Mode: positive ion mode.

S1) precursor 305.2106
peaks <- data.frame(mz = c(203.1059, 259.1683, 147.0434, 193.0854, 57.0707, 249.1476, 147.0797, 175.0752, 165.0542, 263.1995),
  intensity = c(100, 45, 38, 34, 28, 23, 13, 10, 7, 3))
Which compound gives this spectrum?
Assigned ions: 259.1683 C17H23O2+, 203.1059 C13H15O2+, 193.0854 C11H13O3+, 147.0434 C9H7O2+. C19H29O3+; most likely C19H28O3 as [M+H]+. No structure assigned. Likely class: Cinnamic acids and derivatives. RT = 78.1 min.
Structure candidates for C19H28O3 [M+H]+, most likely first: ethyl (E)-3-(3,5-ditert-butyl-4-hydroxyphenyl)prop-2-enoate, CCOC(=O)C=Cc1cc(C(C)(C)C)c(O)c(C(C)(C)C)c1 (0.28) | something else (0.72)

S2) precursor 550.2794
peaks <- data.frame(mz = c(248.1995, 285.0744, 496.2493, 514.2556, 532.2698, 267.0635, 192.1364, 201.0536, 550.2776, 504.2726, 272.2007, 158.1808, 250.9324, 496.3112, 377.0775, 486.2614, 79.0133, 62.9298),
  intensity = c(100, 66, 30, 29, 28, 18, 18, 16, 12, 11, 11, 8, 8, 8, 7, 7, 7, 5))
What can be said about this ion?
Fragments: 285.0744 C16H13O5+, 248.1995 C16H26NO+. The ion is C32H40NO7+. RT = 78.1 min

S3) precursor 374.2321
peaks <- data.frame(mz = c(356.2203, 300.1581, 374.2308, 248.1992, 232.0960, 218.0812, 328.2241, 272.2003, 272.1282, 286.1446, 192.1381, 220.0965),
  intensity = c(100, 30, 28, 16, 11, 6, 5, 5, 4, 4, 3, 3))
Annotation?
C22H32NO4+; most likely C22H31NO4 as [M+H]+. No structure assigned. RT = 78.1 min

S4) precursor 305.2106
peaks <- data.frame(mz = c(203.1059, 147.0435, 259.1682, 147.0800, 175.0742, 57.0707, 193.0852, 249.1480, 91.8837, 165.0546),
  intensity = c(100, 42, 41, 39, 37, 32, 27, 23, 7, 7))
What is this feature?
C19H29O3+; most likely C19H28O3 as [M+H]+. No structure assigned. RT = 78.2 min.
Structure candidates for C19H28O3 [M+H]+, most likely first: ethyl (E)-3-(3,5-ditert-butyl-4-hydroxyphenyl)prop-2-enoate, CCOC(=O)C=Cc1cc(C(C)(C)C)c(O)c(C(C)(C)C)c1 (0.28) | something else (0.72)

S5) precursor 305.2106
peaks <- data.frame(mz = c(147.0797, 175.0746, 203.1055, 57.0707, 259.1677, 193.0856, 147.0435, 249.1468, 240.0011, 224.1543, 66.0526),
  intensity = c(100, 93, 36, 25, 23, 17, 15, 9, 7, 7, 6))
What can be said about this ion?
C19H29O3+; most likely C19H28O3 as [M+H]+. No structure assigned. Likely class: Cinnamic acids and derivatives. RT = 78.2 min.
Structure candidates for C19H28O3 [M+H]+, most likely first: ethyl (E)-3-(3,5-ditert-butyl-4-hydroxyphenyl)prop-2-enoate, CCOC(=O)C=Cc1cc(C(C)(C)C)c(O)c(C(C)(C)C)c1 (0.28) | something else (0.72)

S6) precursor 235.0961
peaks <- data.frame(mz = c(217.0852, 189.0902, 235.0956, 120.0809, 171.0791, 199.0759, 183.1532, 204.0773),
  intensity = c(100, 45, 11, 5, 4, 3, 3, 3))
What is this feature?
C13H15O4+; most likely C13H14O4 as [M+H]+. No structure assigned. RT = 78.2 min

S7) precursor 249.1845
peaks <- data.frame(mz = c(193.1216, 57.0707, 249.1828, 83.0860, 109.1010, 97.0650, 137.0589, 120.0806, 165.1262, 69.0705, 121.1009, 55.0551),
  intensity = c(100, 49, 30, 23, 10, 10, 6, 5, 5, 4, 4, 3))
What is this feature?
C16H25O2+; most likely C16H24O2 as [M+H]+. No structure assigned. RT = 78.3 min

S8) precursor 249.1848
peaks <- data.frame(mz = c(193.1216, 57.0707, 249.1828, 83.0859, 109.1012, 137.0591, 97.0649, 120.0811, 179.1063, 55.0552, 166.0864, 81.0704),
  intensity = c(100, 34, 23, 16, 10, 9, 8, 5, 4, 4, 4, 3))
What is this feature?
Peaks explained: 193.1216 C12H17O2+, 109.1012 C8H13+, 83.0859 C6H11+, 57.0707 C4H9+. C16H25O2+; most likely C16H24O2 as [M+H]+. No structure assigned. RT = 78.3 min

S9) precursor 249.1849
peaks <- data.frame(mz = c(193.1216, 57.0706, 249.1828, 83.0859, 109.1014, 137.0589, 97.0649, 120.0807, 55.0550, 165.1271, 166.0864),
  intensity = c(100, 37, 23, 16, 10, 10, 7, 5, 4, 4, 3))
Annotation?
C16H25O2+; most likely C16H24O2 as [M+H]+. No structure assigned. RT = 78.3 min

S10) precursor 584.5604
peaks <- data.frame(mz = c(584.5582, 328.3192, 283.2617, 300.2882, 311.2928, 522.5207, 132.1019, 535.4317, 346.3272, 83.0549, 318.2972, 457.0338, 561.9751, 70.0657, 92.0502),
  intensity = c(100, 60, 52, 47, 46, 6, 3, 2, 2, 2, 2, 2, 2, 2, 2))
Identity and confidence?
Ion formula probably C36H74NO4+. RT = 78.3 min

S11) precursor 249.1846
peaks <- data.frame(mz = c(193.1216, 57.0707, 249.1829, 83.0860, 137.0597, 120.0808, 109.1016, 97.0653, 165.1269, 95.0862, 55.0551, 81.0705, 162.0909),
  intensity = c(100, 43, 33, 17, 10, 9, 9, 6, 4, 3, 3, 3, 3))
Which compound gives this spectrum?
C16H25O2+; most likely C16H24O2 as [M+H]+. No structure assigned. RT = 78.4 min

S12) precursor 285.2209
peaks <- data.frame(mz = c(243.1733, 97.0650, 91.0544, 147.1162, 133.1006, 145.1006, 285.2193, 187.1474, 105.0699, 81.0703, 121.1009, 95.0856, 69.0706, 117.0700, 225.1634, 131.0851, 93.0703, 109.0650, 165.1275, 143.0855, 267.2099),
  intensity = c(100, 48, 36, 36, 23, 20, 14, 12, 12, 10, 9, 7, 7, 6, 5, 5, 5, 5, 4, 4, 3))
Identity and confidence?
Peaks explained: 243.1733 C17H23O+, 97.0650 C6H9O+, 91.0544 C7H7+. The ion is C20H29O+. Likely class: Prenol lipids. RT = 78.4 min

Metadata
Organism: Streptomyces coelicolor
Mass spectrometer: Diones UltiMate 3000
Preparation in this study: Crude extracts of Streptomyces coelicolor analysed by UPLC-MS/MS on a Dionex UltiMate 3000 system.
Study: Streptomyces data August 2019
